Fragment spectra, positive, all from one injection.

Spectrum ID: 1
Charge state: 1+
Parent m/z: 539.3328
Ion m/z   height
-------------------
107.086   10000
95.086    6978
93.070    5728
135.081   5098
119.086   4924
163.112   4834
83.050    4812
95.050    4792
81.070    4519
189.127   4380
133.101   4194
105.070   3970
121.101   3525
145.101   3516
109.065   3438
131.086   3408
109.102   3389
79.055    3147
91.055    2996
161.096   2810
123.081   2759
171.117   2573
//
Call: Peaks explained: 107.086 C8H11+, 95.086 C7H11+. Ion C31H48NaO6+; neutral C31H48O6, RDBE 8; structure open. tR 11.3 min.

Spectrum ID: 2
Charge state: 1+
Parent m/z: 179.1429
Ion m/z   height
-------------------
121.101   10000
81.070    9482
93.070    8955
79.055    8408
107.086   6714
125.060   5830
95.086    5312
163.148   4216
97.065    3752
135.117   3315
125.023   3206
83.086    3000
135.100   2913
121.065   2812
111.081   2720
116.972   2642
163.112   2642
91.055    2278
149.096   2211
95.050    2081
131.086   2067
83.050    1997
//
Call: Peaks explained: 121.101 C9H13+, 81.070 C6H9+. Ion formula C12H19O+; adduct and structure open. tR 11.4 min.

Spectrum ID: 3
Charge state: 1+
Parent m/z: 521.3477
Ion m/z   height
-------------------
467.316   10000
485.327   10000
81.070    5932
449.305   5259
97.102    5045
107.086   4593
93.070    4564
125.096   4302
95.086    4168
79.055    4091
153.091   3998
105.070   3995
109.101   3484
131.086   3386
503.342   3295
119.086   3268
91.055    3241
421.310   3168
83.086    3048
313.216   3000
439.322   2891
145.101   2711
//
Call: Fragment formulas: 485.327 C30H45O5+, 467.316 C30H43O4+, 449.305 C30H41O3+, 81.070 C6H9+. Ion formula C30H49O7+; adduct and structure open. tR 11.4 min.

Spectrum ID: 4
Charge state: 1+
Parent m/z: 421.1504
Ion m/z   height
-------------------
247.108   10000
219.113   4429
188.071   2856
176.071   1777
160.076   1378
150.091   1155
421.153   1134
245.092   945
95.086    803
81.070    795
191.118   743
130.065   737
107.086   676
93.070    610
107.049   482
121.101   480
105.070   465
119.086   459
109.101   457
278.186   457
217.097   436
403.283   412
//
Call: Peaks explained: 247.108 C13H15N2O3+, 219.113 C12H15N2O2+, 188.071 C11H10NO2+, 176.071 C10H10NO2+. Likely formula C22H20N4O5 ([M+H]+, ion C22H21N4O5+). Likely class: Carboxylic acids and derivatives. tR 11.5 min.
Chance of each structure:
- CN1C(=O)C(Cc2c[nH]c3cccc([N+](=O)[O-])c23)N(C)C(=O)C1=Cc1cccc(O)c1 as [M+H]+ (in silico) (0.19)
- Thaxtomin A, CN1C(=O)C(O)(Cc2cccc(O)c2)N(C)C(=O)C1Cc1c[nH]c2cccc([N+](=O)[O-])c12 as [M+H-H2O]+ (0.06)
- not listed (0.75)

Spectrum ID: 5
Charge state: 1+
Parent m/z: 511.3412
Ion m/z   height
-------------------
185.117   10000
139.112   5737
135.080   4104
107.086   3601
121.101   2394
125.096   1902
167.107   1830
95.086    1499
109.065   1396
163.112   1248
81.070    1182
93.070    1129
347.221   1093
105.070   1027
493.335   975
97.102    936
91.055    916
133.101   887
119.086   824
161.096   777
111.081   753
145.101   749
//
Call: Assigned ions: 185.117 C10H17O3+, 139.112 C9H15O+, 135.080 C9H11O+, 125.096 C8H13O+, 121.101 C9H13+, 107.086 C8H11+. Ion formula C32H47O5+; adduct and structure open. tR 11.5 min.

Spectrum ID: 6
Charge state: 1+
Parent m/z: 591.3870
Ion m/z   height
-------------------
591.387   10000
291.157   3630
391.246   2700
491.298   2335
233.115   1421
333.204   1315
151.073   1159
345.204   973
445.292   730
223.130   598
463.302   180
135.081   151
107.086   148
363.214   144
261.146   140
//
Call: Assigned ions: 491.298 C26H44NaO7+, 391.246 C21H36NaO5+, 333.204 C18H30NaO4+, 291.157 C15H24NaO4+, 233.115 C12H18NaO3+, 151.073 C7H12NaO2+. Likely formula C32H56O8 ([M+Na]+, ion C32H56NaO8+). tR 11.6 min.

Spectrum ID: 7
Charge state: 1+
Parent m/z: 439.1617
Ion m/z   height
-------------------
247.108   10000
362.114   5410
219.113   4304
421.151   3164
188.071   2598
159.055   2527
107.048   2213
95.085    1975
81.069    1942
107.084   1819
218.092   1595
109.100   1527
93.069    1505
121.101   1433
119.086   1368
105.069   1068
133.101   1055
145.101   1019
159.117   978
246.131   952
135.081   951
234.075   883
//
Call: Assigned ions: 421.151 C22H21N4O5+, 362.114 C20H16N3O4+, 247.108 C13H15N2O3+, 219.113 C12H15N2O2+, 188.071 C11H10NO2+, 159.055 C9H7N2O+. Likely formula C22H22N4O6 ([M+H]+, ion C22H23N4O6+). Likely class: Carboxylic acids and derivatives. tR 11.6 min.

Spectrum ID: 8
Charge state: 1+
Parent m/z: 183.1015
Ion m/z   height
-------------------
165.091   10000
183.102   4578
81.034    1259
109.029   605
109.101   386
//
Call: Assigned ions: 165.091 C10H13O2+, 109.029 C6H5O2+, 81.034 C5H5O+. Likely formula C10H14O3 ([M+H]+, ion C10H15O3+). tR 11.6 min.

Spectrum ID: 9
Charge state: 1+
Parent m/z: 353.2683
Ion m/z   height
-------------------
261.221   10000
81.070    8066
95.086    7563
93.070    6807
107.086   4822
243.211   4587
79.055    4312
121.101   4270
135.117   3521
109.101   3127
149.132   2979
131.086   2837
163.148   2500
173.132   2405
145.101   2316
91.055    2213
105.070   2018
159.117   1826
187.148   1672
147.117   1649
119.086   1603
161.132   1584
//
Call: Lipid MG 18:3 (C21H36O4, [M+H]+); chains and positions are not fixed. tR 11.8 min.

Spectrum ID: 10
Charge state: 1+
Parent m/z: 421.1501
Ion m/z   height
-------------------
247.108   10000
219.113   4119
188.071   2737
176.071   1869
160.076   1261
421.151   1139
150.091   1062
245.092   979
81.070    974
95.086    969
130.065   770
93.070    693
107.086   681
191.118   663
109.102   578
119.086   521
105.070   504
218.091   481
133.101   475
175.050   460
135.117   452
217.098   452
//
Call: Peaks explained: 247.108 C13H15N2O3+, 219.113 C12H15N2O2+, 188.071 C11H10NO2+. Likely formula C22H20N4O5 ([M+H]+, ion C22H21N4O5+). Likely class: Carboxylic acids and derivatives. tR 11.9 min.
Chance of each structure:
- CN1C(=O)C(Cc2c[nH]c3cccc([N+](=O)[O-])c23)N(C)C(=O)C1=Cc1cccc(O)c1 as [M+H]+ (in silico) (0.19)
- Thaxtomin A, CN1C(=O)C(O)(Cc2cccc(O)c2)N(C)C(=O)C1Cc1c[nH]c2cccc([N+](=O)[O-])c12 as [M+H-H2O]+ (0.06)
- not listed (0.75)

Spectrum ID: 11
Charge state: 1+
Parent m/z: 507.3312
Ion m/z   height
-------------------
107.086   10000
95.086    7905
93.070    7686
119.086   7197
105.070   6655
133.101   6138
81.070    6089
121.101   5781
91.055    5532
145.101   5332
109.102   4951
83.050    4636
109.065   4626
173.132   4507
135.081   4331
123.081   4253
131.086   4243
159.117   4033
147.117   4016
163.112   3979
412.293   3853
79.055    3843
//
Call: Fragments: 133.101 C10H13+, 119.086 C9H11+, 107.086 C8H11+, 105.070 C8H9+, 95.086 C7H11+, 93.070 C7H9+. Ion formula C29H47O7+; adduct and structure open. tR 11.9 min.

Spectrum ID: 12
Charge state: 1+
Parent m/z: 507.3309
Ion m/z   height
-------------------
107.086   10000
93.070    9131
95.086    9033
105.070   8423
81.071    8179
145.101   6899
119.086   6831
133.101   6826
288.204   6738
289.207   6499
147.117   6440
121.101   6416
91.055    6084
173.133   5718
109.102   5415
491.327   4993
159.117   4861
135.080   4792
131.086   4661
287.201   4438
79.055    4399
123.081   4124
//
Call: Main product ions: 107.086 C8H11+, 93.070 C7H9+. Ion formula C29H47O7+; adduct and structure open. tR 11.9 min.

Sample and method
Source: Streptomyces scabies
Acquired on: Q Exactive
Genotype: knockout
Medium: OBA
Extract: methanol
Project: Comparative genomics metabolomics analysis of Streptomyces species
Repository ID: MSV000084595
